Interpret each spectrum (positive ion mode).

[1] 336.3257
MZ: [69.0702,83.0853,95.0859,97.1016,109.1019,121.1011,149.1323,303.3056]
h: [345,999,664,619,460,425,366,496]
assignment: ["C5H9+","C6H11+","C7H11+","C7H13+","C8H13+",null,"C11H17+",null]
Identity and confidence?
Composition C22H42NO+; not identified further. Confidence 0.96. Eluted at 20.3 min.

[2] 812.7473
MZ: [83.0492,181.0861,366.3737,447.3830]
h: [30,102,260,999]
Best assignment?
Not annotated. Eluted at 20.0 min.

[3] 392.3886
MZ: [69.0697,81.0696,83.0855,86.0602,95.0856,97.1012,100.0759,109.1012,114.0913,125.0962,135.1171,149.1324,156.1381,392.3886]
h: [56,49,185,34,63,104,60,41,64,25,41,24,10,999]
assignment: ["C5H9+","C6H9+","C6H11+","C4H8NO+","C7H11+","C7H13+","C5H10NO+","C8H13+","C6H12NO+","C8H13O+","C10H15+","C11H17+","C9H18NO+","C26H50NO+ precursor"]
Identity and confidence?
Ion formula probably C26H50NO+. Confidence 0.66. Eluted at 20.1 min.

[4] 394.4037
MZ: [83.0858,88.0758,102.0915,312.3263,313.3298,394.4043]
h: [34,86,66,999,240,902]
assignment: [null,"C4H10NO+","C5H12NO+","C20H42NO+",null,"C26H52NO+ precursor"]
Best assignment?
C26H52NO+; most likely C26H51NO as [M+H]+. No structure assigned. Confidence 0.99. Eluted at 20.9 min.
Chance of each structure for C26H51NO [M+H]+: CCCCCCCCCCCCCCCCCCCC(=O)NC1CCCCC1 (in silico), p=16%; something else, p=84%

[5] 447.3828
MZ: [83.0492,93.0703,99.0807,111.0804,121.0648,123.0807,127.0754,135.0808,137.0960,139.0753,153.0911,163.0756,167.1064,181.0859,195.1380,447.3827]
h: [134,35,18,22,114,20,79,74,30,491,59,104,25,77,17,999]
assignment: ["C5H7O+","C7H9+",null,"C7H11O+","C8H9O+",null,"C7H11O2+","C9H11O+","C9H13O+","C8H11O2+","C9H13O2+","C10H11O2+","C10H15O2+","C10H13O3+",null,"C29H51O3+ precursor"]
Annotation?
Composition C29H51O3+; not identified further. Confidence 1.00. Eluted at 20.0 min.

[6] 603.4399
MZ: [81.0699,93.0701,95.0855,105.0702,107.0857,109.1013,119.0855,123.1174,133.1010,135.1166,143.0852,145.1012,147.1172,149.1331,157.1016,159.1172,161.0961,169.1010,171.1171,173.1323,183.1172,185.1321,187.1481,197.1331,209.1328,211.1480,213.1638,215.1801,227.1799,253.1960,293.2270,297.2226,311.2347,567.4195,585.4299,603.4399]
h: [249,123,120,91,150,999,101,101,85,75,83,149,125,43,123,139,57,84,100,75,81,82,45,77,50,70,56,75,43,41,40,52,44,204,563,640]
assignment: ["C6H9+","C7H9+","C7H11+","C8H9+","C8H11+","C8H13+","C9H11+","C9H15+",null,"C10H15+",null,null,null,"C11H17+",null,null,"C11H13O+",null,null,null,null,null,null,null,"C16H17+",null,"C16H21+","C16H23+","C17H23+","C19H25+","C22H29+","C21H29O+",null,"C40H55O2+","C40H57O3+","C40H59O4+ precursor"]
Annotation?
Ion formula probably C40H59O4+. Confidence 0.85. Eluted at 20.2 min.

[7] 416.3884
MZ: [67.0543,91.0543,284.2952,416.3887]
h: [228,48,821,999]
assignment: ["C5H7+","C7H7+","C18H38NO+","C28H50NO+ precursor"]
Identity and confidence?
Composition C28H50NO+; not identified further. Confidence 0.98. Eluted at 20.5 min.

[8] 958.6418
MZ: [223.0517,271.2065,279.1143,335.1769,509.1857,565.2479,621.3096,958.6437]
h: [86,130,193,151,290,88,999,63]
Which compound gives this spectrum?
Not annotated. Eluted at 19.0 min.

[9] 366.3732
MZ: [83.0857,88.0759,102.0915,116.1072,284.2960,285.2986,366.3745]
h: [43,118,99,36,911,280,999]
assignment: ["C6H11+","C4H10NO+","C5H12NO+",null,"C18H38NO+",null,"C24H48NO+ precursor"]
What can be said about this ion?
Composition C24H48NO+; not identified further. Class: Fatty Acyls. Confidence 1.00. Eluted at 19.8 min.

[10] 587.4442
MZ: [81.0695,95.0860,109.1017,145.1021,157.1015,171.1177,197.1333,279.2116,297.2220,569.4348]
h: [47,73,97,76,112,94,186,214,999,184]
assignment: ["C6H9+","C7H11+","C8H13+",null,null,null,null,"C21H27+","C21H29O+","C40H57O2+"]
Identity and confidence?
Ion formula probably C40H59O3+. Confidence 0.50. Eluted at 21.8 min.

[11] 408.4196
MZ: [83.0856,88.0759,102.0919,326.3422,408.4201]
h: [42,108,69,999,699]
assignment: ["C6H11+","C4H10NO+","C5H12NO+","C21H44NO+","C27H54NO+ precursor"]
What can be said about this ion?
Composition C27H54NO+; not identified further. Confidence 0.99. Eluted at 21.5 min.

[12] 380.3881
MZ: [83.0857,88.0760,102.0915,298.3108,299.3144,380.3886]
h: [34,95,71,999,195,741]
assignment: [null,"C4H10NO+","C5H12NO+","C19H40NO+",null,"C25H50NO+ precursor"]
Which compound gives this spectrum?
C25H50NO+; most likely C25H49NO as [M+H]+. No structure assigned. Confidence 0.72. Eluted at 20.4 min.

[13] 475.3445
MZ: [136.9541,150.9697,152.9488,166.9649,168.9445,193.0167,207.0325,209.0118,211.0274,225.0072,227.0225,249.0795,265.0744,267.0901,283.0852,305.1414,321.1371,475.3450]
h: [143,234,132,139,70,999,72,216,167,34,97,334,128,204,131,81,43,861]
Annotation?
Unassigned. Eluted at 21.1 min.

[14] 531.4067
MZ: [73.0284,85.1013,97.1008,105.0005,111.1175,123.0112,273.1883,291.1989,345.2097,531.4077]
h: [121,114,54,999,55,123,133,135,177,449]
assignment: ["C3H5O2+","C6H13+","C7H13+","C3H5O2S+","C8H15+","C3H7O3S+","C15H29O2S+","C15H31O3S+","C18H33O4S+","C30H59O5S+ precursor"]
Which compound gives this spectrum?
C30H59O5S+; most likely C30H58O5S as [M+H]+. No structure assigned. Confidence 0.98. Eluted at 20.7 min.
Chance of each structure for C30H58O5S [M+H]+: Didodecyl 3,3'-sulphinylbispropionate, CCCCCCCCCCCCOC(=O)CC[S+]([O-])CCC(=O)OCCCCCCCCCCCC, p=44%; CCCCCCCCCCCCOC(=O)CCSCCC(=O)OCCCCCCC(O)CCCCC, p=4%; CCCCCCCCCCCCOC(=O)CCSCC(O)C(=O)OCCCCCCCCCCCC, p=3%; CCCCCCCCCCCCOC(=O)CCSCCC(=O)OCCCCCCCCCCCCO (in silico), p=3%; something else, p=46%

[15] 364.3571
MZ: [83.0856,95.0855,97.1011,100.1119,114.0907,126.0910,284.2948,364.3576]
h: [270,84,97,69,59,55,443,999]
assignment: ["C6H11+","C7H11+","C7H13+","C6H14N+","C6H12NO+","C7H12NO+","C18H38NO+","C24H46NO+ precursor"]
Which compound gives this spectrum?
Composition C24H46NO+; not identified further. Confidence 0.90. Eluted at 19.5 min.

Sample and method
MS platform: impact II
Preparation in this study: Organic extracts (MeOH; BuOH and EtOAc fractions of Dichothrix) analyzed by LC-MS/MS on a Bruker impact II.
Run type: standard
Material: dictyol B
Title: Sea Urchin Feeding studies
Keywords: cyanobacteria, algae, sea urchin, molassamide, dictyol B
Accession: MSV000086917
